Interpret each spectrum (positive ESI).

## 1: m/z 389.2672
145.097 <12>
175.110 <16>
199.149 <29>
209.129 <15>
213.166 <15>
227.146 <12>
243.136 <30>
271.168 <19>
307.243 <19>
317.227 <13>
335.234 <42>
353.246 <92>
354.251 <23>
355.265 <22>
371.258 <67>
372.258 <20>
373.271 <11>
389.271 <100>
The ion is C24H37O4+. Likely class: Steroids and steroid derivatives. Estimated probability 1.00. Retention 291 s.
Fragment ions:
- 175.110 = C12H15O+
- 199.149 = C15H19+ (C9H18O4 lost)
- 243.136 = C16H19O2+ (C8H18O2 lost)
- 271.168 = C18H23O2+ (C6H14O2 lost)
- 307.243 = C23H31+ (CH6O4 lost)
- 317.227 = C24H29+ (H8O4 lost)
- 335.234 = C24H31O+ (3 H2O lost)
- 353.246 = C24H33O2+ (2 H2O lost)
- 371.258 = C24H35O3+ (H2O lost)
- 389.271 = precursor

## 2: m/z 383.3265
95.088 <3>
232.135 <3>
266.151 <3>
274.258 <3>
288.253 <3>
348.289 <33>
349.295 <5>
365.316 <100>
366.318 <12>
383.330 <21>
Ion C22H43N2O3+, likely [M+H]+ of C22H42N2O3; structure open. Estimated probability 0.92. Retention 291 s.
Fragment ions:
- 348.289 = C22H38NO2+ (H2O + NH3 lost)
- 365.316 = C22H41N2O2+ (H2O lost)
- 383.330 = precursor

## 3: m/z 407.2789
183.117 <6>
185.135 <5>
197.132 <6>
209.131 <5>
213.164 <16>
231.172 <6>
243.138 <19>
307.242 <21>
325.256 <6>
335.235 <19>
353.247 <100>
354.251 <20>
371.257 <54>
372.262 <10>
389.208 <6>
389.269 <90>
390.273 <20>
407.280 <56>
Formula C24H38O5, ion [M+H]+. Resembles 3-alpha-7-beta-12-keto (CC(CCC(=O)O)C1CCC2C3C(O)CC4CC(O)CCC4(C)C3CC(=O)C12C) but not peak for peak; possibly an isomer. (Lipids and lipid-like molecules / Steroids and steroid derivatives). Retention 292 s.
Fragment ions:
- 183.117 = C14H15+
- 197.132 = C15H17+
- 213.164 = C16H21+ (C8H18O5 lost)
- 231.172 = C16H23O+ (C8H16O4 lost)
- 307.242 = C23H31+ (CH8O5 lost)
- 353.247 = C24H33O2+ (3 H2O lost)
- 371.257 = C24H35O3+ (2 H2O lost)
- 389.269 = C24H37O4+ (H2O lost)
- 407.280 = precursor

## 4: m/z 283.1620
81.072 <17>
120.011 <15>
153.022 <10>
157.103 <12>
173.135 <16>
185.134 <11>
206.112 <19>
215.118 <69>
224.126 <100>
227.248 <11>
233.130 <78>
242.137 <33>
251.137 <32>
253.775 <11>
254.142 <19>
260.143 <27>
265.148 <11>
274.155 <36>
Not annotated. Retention 298 s.

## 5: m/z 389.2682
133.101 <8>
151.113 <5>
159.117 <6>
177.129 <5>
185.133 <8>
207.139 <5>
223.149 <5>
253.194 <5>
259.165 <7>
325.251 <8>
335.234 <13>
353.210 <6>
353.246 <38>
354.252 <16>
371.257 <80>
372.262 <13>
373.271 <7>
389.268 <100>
The ion is C24H37O4+. Likely class: Steroids and steroid derivatives. Estimated probability 0.99. Retention 313 s.
Fragment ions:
- 133.101 = C10H13+
- 159.117 = C12H15+
- 185.133 = C14H17+
- 207.139 = C13H19O2+ (C11H18O2 lost)
- 253.194 = C19H25+ (C5H12O4 lost)
- 325.251 = C23H33O+ (CH2O2 + H2O lost)
- 335.234 = C24H31O+ (3 H2O lost)
- 353.246 = C24H33O2+ (2 H2O lost)
- 371.257 = C24H35O3+ (H2O lost)
- 389.268 = precursor

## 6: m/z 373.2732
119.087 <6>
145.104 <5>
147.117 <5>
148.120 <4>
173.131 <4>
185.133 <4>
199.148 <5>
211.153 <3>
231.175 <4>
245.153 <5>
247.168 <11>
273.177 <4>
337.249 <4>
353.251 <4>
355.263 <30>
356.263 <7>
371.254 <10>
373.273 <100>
The ion is C24H37O3+. Likely class: Steroids and steroid derivatives. Estimated probability 1.00. Retention 315 s.
Fragment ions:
- 147.117 = C11H15+
- 173.131 = C13H17+
- 185.133 = C14H17+ (C10H20O3 lost)
- 199.148 = C15H19+ (C9H18O3 lost)
- 231.175 = C16H23O+ (C8H14O2 lost)
- 245.153 = C16H21O2+ (C8H16O lost)
- 247.168 = C16H23O2+ (C8H14O lost)
- 355.263 = C24H35O2+ (H2O lost)
- 373.273 = precursor

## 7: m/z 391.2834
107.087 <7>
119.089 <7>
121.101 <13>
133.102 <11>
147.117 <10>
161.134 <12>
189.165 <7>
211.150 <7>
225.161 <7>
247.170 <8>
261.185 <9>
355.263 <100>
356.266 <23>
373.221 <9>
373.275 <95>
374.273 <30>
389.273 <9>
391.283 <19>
The ion is C24H39O4+. Likely class: Steroids and steroid derivatives. Estimated probability 1.00. Retention 317 s.
Fragment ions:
- 121.101 = C9H13+
- 133.102 = C10H13+
- 147.117 = C11H15+
- 189.165 = C14H21+
- 247.170 = C16H23O2+ (C8H16O2 lost)
- 261.185 = C17H25O2+ (C7H14O2 lost)
- 355.263 = C24H35O2+ (2 H2O lost)
- 373.275 = C24H37O3+ (H2O lost)
- 391.283 = precursor

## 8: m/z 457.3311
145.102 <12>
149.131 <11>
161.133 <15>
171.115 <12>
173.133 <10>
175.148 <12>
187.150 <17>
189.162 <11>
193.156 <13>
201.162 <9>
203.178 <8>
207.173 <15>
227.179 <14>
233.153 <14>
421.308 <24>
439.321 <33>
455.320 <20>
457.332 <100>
The ion is C29H45O4+. Estimated probability 1.00. Retention 320 s.
Fragment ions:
- 161.133 = C12H17+
- 173.133 = C13H17+
- 175.148 = C13H19+
- 189.162 = C14H21+
- 201.162 = C15H21+
- 203.178 = C15H23+
- 207.173 = C14H23O+
- 227.179 = C17H23+
- 233.153 = C15H21O2+
- 421.308 = C29H41O2+ (2 H2O lost)
- 439.321 = C29H43O3+ (H2O lost)
- 457.332 = precursor

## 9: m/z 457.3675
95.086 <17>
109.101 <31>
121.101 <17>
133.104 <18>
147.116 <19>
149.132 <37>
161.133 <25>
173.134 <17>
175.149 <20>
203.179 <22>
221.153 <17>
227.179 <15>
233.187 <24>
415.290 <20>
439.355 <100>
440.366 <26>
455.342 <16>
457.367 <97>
The ion is C30H49O3+. Estimated probability 0.99. Retention 350 s.
Fragment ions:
- 95.086 = C7H11+
- 109.101 = C8H13+
- 121.101 = C9H13+
- 147.116 = C11H15+
- 149.132 = C11H17+
- 161.133 = C12H17+
- 175.149 = C13H19+
- 203.179 = C15H23+
- 221.153 = C14H21O2+
- 227.179 = C17H23+
- 439.355 = C30H47O2+ (H2O lost)
- 457.367 = precursor

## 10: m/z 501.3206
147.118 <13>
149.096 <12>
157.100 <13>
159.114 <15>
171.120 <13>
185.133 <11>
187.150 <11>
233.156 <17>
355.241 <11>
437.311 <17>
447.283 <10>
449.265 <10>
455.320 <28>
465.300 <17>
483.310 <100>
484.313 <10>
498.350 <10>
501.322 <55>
The ion is C30H45O6+. Estimated probability 0.97. Retention 353 s.
Fragment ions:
- 149.096 = C10H13O+
- 157.100 = C12H13+
- 185.133 = C14H17+
- 355.241 = C27H31+ (C3H14O6 lost)
- 449.265 = C29H37O4+ (CH8O2 lost)
- 465.300 = C30H41O4+ (2 H2O lost)
- 483.310 = C30H43O5+ (H2O lost)
- 501.322 = precursor

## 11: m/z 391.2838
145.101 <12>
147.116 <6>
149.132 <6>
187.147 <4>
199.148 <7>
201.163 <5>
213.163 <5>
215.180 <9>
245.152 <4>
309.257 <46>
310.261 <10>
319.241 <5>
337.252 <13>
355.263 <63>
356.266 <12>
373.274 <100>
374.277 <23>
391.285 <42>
Level 3: C24H38O4 | [M+H]+ | 12-Ketolithocholic acid or isomer | CC(CCC(=O)O)C1CCC2C3CCC4CC(O)CCC4(C)C3CC(=O)C12C. Belongs to Lipids and lipid-like molecules > Steroids and steroid derivatives. Retention 355 s.
Fragment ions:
- 145.101 = C11H13+
- 149.132 = C11H17+
- 199.148 = C15H19+ (C9H20O4 lost)
- 201.163 = C15H21+ (C9H18O4 lost)
- 213.163 = C16H21+ (C8H18O4 lost)
- 215.180 = C16H23+ (C8H16O4 lost)
- 245.152 = C16H21O2+ (C8H18O2 lost)
- 309.257 = C23H33+ (CH6O4 lost)
- 319.241 = C24H31+ (H8O4 lost)
- 337.252 = C24H33O+ (3 H2O lost)
- 355.263 = C24H35O2+ (2 H2O lost)
- 373.274 = C24H37O3+ (H2O lost)
- 391.285 = precursor

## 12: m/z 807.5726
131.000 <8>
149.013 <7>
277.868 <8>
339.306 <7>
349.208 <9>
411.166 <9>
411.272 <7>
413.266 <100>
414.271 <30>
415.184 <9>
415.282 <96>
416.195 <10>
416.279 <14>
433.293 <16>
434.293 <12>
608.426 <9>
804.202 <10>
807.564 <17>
The ion is C48H80NaO8+. Estimated probability 1.00. Retention 389 s.
Fragment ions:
- 339.306 = C25H39+
- 807.564 = precursor

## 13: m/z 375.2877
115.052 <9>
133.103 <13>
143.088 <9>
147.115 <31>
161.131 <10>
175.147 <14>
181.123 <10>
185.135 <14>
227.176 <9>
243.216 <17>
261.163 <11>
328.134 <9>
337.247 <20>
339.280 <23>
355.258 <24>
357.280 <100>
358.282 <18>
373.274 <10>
The ion is C24H39O3+. Likely class: Steroids and steroid derivatives. Estimated probability 0.94. Retention 391 s.
Fragment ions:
- 147.115 = C11H15+
- 161.131 = C12H17+
- 175.147 = C13H19+
- 181.123 = C11H17O2+ (C13H22O lost)
- 357.280 = C24H37O2+ (H2O lost)

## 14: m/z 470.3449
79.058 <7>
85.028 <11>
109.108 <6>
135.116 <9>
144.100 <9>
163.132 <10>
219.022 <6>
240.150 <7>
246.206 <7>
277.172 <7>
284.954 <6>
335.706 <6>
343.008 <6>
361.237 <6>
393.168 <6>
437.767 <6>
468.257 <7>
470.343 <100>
Lipid: CAR 19:2;O2 (C26H47NO6, [M+H]+). Retention 394 s.
Fragment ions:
- 85.028 = C4H5O2+
- 135.116 = C10H15+
- 144.100 = C7H14NO2+
- 163.132 = C8H19O3+
- 246.206 = C13H28NO3+
- 470.343 = precursor

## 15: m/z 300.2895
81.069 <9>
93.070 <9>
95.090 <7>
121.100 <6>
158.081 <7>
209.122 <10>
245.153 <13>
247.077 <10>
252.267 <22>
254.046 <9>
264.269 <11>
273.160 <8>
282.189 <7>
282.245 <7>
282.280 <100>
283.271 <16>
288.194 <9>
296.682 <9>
The ion is C18H38NO2+. Estimated probability 1.00. Retention 401 s.
Fragment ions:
- 81.069 = C6H9+
- 93.070 = C7H9+
- 252.267 = C17H34N+ (CH4O2 lost)
- 264.269 = C18H34N+ (2 H2O lost)
- 282.280 = C18H36NO+ (H2O lost)

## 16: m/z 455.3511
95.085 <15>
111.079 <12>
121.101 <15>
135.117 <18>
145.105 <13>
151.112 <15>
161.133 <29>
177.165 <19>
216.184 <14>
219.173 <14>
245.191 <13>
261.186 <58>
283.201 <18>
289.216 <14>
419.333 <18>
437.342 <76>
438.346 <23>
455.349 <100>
The ion is C30H47O3+. Estimated probability 0.99. Retention 409 s.
Fragment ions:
- 95.085 = C7H11+
- 111.079 = C7H11O+
- 121.101 = C9H13+
- 135.117 = C10H15+
- 151.112 = C10H15O+
- 161.133 = C12H17+
- 219.173 = C15H23O+
- 245.191 = C17H25O+
- 261.186 = C17H25O2+ (C13H22O lost)
- 289.216 = C19H29O2+ (C11H18O lost)
- 419.333 = C30H43O+ (2 H2O lost)
- 437.342 = C30H45O2+ (H2O lost)
- 455.349 = precursor

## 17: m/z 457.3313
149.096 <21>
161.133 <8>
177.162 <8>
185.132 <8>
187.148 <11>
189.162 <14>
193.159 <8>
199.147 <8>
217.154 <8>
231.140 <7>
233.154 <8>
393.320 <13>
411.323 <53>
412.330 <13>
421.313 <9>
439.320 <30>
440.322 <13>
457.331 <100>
The ion is C29H45O4+. Estimated probability 1.00. Retention 414 s.
Fragment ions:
- 149.096 = C10H13O+
- 161.133 = C12H17+
- 177.162 = C13H21+
- 185.132 = C14H17+
- 187.148 = C14H19+
- 189.162 = C14H21+
- 193.159 = C13H21O+
- 199.147 = C15H19+
- 233.154 = C15H21O2+
- 411.323 = C28H43O2+ (CH2O2 lost)
- 421.313 = C29H41O2+ (2 H2O lost)
- 439.320 = C29H43O3+ (H2O lost)
- 457.331 = precursor

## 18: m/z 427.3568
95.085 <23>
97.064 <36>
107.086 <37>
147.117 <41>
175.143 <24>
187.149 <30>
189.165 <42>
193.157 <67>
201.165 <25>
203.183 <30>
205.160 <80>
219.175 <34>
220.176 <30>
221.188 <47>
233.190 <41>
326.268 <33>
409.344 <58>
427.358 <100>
The ion is C29H47O2+. Estimated probability 0.96. Retention 436 s.
Fragment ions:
- 95.085 = C7H11+
- 97.064 = C6H9O+
- 107.086 = C8H11+
- 147.117 = C11H15+
- 187.149 = C14H19+
- 189.165 = C14H21+
- 193.157 = C13H21O+
- 205.160 = C14H21O+
- 219.175 = C15H23O+
- 233.190 = C16H25O+ (C13H22O lost)
- 409.344 = C29H45O+ (H2O lost)
- 427.358 = precursor

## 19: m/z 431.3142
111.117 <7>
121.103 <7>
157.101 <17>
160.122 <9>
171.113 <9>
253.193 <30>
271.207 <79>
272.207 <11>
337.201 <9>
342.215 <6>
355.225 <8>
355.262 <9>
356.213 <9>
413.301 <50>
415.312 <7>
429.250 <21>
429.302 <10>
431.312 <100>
The ion is C27H43O4+. Estimated probability 0.96. Retention 443 s.
Fragment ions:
- 111.117 = C8H15+
- 157.101 = C12H13+
- 253.193 = C19H25+ (C8H18O4 lost)
- 271.207 = C19H27O+ (C8H16O3 lost)
- 355.262 = C24H35O2+ (C3H8O2 lost)
- 431.312 = precursor

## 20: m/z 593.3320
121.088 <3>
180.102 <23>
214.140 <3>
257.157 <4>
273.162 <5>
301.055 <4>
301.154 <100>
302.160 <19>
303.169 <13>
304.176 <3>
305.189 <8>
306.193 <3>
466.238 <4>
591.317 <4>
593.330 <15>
Ion C33H45N4O6+, likely [M+H]+ of C33H44N4O6; structure open. Likely class: Tetrapyrroles and derivatives. Estimated probability 0.93. Retention 451 s.
Chance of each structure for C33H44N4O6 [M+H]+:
- Urobilinogen, CCC1=C(C)C(Cc2[nH]c(Cc3[nH]c(CC4NC(=O)C(C)=C4CC)c(C)c3CCC(=O)O)c(CCC(=O)O)c2C)NC1=O: 45%
- none of these: 55%
Fragment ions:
- 180.102 = C10H14NO2+
- 273.162 = C21H21+
- 301.154 = C17H21N2O3+
- 303.169 = C17H23N2O3+
- 305.189 = C22H25O+
- 466.238 = C31H32NO3+ (C2H13N3O3 lost)
- 593.330 = precursor

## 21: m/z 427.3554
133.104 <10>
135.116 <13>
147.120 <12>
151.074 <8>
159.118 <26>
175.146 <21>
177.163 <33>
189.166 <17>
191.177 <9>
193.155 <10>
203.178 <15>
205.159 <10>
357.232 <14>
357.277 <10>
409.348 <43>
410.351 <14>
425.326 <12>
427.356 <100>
The ion is C29H47O2+. Estimated probability 0.95. Retention 487 s.
Chance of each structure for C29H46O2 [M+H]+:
- CC1(C)CCC2(O)CCC3(C)C(=CCC4C5(C)CCC(=O)C(C)(C)C5CCC43C)C2C1: 7%
- CC(=O)C=CCC1(C)CCC2(C)C3CCC4(C)C(C)C(=O)CCC4C3(C)CCC2(C)C1: 4%
- CC1C(=O)CCC2(C)C1CCC1(C)C2CCC2C3C4OCC3(CCC4(C)C)CCC21C: 4%
- none of these: 85%
Fragment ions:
- 135.116 = C10H15+
- 151.074 = C9H11O2+
- 159.118 = C12H15+
- 175.146 = C13H19+
- 177.163 = C13H21+
- 191.177 = C14H23+
- 203.178 = C15H23+
- 205.159 = C14H21O+
- 357.277 = C24H37O2+ (C5H10 lost)
- 409.348 = C29H45O+ (H2O lost)
- 427.356 = precursor

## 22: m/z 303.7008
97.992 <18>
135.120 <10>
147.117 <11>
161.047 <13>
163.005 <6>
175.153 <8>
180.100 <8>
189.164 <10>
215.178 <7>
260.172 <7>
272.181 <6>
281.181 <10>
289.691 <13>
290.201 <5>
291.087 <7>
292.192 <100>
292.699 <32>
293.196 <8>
No confident match or formula. Retention 487 s.

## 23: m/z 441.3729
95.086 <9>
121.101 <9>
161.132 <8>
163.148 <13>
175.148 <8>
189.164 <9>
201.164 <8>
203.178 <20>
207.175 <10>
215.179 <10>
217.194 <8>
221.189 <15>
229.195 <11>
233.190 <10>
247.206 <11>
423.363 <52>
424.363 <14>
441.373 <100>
[M+H]+ of C30H48O2. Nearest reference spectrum Soyaspongenol C, CC1(C)C=CC2(C)CCC3(C)C(=CCC4C5(C)CCC(O)C(C)(CO)C5CCC43C)C2C1; the fit is partial, so an isomer is as likely. Retention 495 s.
Fragment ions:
- 95.086 = C7H11+
- 121.101 = C9H13+
- 161.132 = C12H17+
- 163.148 = C12H19+
- 175.148 = C13H19+
- 189.164 = C14H21+
- 201.164 = C15H21+
- 203.178 = C15H23+
- 215.179 = C16H23+
- 217.194 = C16H25+
- 221.189 = C15H25O+
- 229.195 = C17H25+
- 233.190 = C16H25O+
- 247.206 = C17H27O+ (C13H22O lost)
- 423.363 = C30H47O+ (H2O lost)
- 441.373 = precursor

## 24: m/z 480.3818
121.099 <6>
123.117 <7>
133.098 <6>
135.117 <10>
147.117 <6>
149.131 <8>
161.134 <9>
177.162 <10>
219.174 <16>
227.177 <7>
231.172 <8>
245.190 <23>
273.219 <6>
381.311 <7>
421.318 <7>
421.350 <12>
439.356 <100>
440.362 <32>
The ion is C32H50NO2+. Another ion of the same compound would help confirm this. Estimated probability 0.91. Retention 512 s.
Fragment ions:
- 123.117 = C9H15+
- 135.117 = C10H15+
- 147.117 = C11H15+
- 177.162 = C13H21+
- 219.174 = C15H23O+
- 231.172 = C16H23O+
- 245.190 = C17H25O+
- 273.219 = C19H29O+
- 381.311 = C27H41O+ (C5H9NO lost)
- 439.356 = C30H47O2+ (C2H3N lost)

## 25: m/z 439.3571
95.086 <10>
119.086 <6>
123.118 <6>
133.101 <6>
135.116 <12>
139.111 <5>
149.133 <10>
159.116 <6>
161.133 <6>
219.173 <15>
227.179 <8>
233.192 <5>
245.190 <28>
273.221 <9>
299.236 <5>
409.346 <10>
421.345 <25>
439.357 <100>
The ion is C30H47O2+. Estimated probability 1.00. May be an in-source fragment of scan 24. Retention 512 s.
Fragment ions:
- 95.086 = C7H11+
- 119.086 = C9H11+
- 133.101 = C10H13+
- 135.116 = C10H15+
- 139.111 = C9H15O+
- 149.133 = C11H17+
- 159.116 = C12H15+
- 161.133 = C12H17+
- 219.173 = C15H23O+
- 227.179 = C17H23+
- 245.190 = C17H25O+ (C13H22O lost)
- 273.221 = C19H29O+ (C11H18O lost)
- 299.236 = C21H31O+ (C9H16O lost)
- 409.346 = C29H45O+ (CH2O lost)
- 421.345 = C30H45O+ (H2O lost)
- 439.357 = precursor

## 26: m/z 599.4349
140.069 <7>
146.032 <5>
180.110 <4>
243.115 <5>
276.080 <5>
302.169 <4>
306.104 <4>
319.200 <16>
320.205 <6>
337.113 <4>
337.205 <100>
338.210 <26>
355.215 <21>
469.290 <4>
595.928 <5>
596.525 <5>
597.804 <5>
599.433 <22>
No annotation. Retention 576 s.

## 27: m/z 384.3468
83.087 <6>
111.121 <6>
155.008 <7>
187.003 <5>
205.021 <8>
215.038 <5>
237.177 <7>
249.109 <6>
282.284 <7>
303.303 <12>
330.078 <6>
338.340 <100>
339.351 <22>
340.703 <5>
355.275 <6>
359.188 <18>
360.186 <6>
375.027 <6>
The ion is C23H46NO3+. Estimated probability 0.99. Retention 615 s.
Fragment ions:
- 303.303 = C22H39+ (CH7NO3 lost)
- 338.340 = C22H44NO+ (CH2O2 lost)

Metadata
Organism: Mus musculus
MS platform: maXis
Material: cecum
Project: CalTech murine model autism study
Accession: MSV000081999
